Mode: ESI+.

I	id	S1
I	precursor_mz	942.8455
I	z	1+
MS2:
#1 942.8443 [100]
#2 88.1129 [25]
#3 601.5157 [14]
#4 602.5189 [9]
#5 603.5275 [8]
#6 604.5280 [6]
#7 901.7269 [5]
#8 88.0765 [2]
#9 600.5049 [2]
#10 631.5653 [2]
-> Ion formula C60H112NO6+; adduct and structure open. Likely class: Glycerolipids. (p = 0.92). It comes off at 10.3 min.
Peak assignments: 942.8443 C60H112NO6+ precursor | 631.5653 C41H75O4+ | 604.5280 C38H70NO4+ | 601.5157 C39H69O4+

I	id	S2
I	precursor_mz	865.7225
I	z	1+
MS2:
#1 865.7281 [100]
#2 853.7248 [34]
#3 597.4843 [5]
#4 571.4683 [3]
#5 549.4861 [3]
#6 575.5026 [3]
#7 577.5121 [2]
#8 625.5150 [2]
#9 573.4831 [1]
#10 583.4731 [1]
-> Ion formula probably C54H98NaO6+. It comes off at 10.3 min.
Peak assignments: 865.7281 C54H98NaO6+ precursor | 577.5121 C35H70NaO4+

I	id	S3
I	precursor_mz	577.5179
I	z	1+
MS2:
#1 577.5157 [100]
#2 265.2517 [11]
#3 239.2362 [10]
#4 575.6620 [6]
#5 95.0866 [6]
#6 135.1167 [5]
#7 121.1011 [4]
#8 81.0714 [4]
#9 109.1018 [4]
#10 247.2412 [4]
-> Ion formula C37H69O4+; adduct and structure open. Likely class: Glycerolipids. (p = 1.00). It comes off at 10.4 min.
Peak assignments: 577.5157 C37H69O4+ precursor | 265.2517 C18H33O+ | 247.2412 C18H31+ | 239.2362 C16H31O+ | 135.1167 C10H15+ | 121.1011 C9H13+ | 109.1018 C8H13+ | 95.0866 C7H11+

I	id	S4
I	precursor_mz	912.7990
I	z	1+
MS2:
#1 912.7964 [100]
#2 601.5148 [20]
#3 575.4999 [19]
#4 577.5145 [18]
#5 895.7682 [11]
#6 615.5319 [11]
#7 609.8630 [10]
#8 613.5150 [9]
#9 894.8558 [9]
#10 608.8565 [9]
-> triacylglycerol; TG 55:5; C58H102O6; [M+NH4]+. Only the total of carbons and double bonds is known. It comes off at 10.4 min.
Peak assignments: 912.7964 C58H106NO6+ precursor | 895.7682 C58H103O6+ loss of NH3 | 615.5319 C40H71O4+ | 613.5150 C40H69O4+ | 601.5148 C39H69O4+ | 577.5145 C37H69O4+ | 575.4999 C37H67O4+

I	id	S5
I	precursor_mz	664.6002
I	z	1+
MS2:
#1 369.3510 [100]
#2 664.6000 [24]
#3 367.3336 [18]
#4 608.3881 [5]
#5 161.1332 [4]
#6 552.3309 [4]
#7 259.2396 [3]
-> [M+NH4]+ of CE 18:3, C45H74O2 (rule-based lipid annotation). Double-bond position and branching are not determined. It comes off at 10.6 min.
Peak assignments: 664.6000 C45H78NO2+ precursor | 369.3510 C27H45+ | 367.3336 C27H43+

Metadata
Organism or sample type: Homo sapiens
Preparation in this study: Serum lipid extraction.
Method: LC-QTOF positive mode
Material: serum
Clinical group: benign multiple sclerosis
Project: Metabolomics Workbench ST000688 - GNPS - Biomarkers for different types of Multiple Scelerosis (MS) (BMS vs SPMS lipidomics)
